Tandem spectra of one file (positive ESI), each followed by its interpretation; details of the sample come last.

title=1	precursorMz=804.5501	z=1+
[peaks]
(124.999 31)
(146.982 152) C2H5NaO4P+
(184.074 999)
(185.080 61)
(489.237 24)
(599.505 58)
(600.504 21)
(621.484 172)
(622.487 57)
(623.495 23)
(745.477 111) C41H71NaO8P+
(746.476 55) C40H70NNaO8P+
(747.493 38)
(804.549 91) precursor
//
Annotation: The ion is C44H80NNaO8P+. Likely class: Glycerophospholipids. Observed at 6.8 min.

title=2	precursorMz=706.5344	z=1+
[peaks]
(86.096 31)
(121.104 21)
(124.998 27)
(132.105 22)
(183.993 23)
(184.074 999) C5H15NO4P+
(185.078 72)
(255.229 21)
(355.071 41)
(439.201 46)
(479.356 23)
(495.266 109)
(496.264 31)
(496.359 21)
(551.328 154)
(552.337 51)
(563.502 25)
(607.392 88)
(608.394 37)
(663.446 30)
(685.439 38)
(706.533 27) precursor
//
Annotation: Level 3: PC 30:0 | C38H76NO8P | [M+H]+. Observed at 7.4 min.

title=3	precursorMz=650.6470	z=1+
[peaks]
(95.085 95) C7H11+
(184.074 143)
(218.156 540)
(225.252 86)
(236.238 178) C16H30N+
(237.241 103)
(250.250 95)
(252.238 103)
(252.269 246) C17H34N+
(264.183 127)
(264.269 999) C18H34N+
(265.272 262)
(266.277 246)
(282.279 340) C18H36NO+
(283.280 122)
(293.310 95)
(327.119 89)
(349.241 100)
(358.864 86)
(435.303 394)
(436.305 138)
(648.617 89)
//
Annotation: [M+H]+ of Cer 18:1;O2/24:0, C42H83NO3 (rule-based lipid annotation). Observed at 7.1 min.

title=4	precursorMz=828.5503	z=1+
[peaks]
(86.097 82) C5H12N+
(95.085 27)
(117.070 29)
(145.101 26)
(146.983 856) C2H5NaO4P+
(164.993 77) C2H7NaO5P+
(184.073 74)
(239.237 48) C16H31O+
(441.239 35)
(478.332 25)
(513.239 56) C27H39NaO6P+
(623.501 225)
(624.506 97)
(625.509 37)
(643.454 37)
(645.485 999)
(646.489 400)
(647.491 119)
(769.476 713) C43H71NaO8P+
(770.479 317)
(771.486 70)
(828.548 694) precursor
//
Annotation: The ion is C46H80NNaO8P+. Likely class: Glycerophospholipids. Observed at 6.2 min.

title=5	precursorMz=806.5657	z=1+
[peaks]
(86.096 24)
(125.000 29)
(146.982 105)
(184.074 999) C5H15NO4P+
(185.078 92)
(313.269 20)
(599.496 27)
(621.483 110) C34H70O7P+
(622.487 49)
(623.494 24)
(745.474 65)
(746.477 32)
(804.551 69)
(806.564 60) precursor
//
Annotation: Likely formula C46H80NO8P ([M+H]+, ion C46H81NO8P+). Likely class: Glycerophospholipids. Observed at 6.7 min.

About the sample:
Organism: Mus musculus
Instrument: impact
Genotype: ApoE knockout
Material: feces
Dataset: ApoE-Knockout Mice Hypoxia Antibiotics
Keywords: Fecal, Mouse, Hypoxia
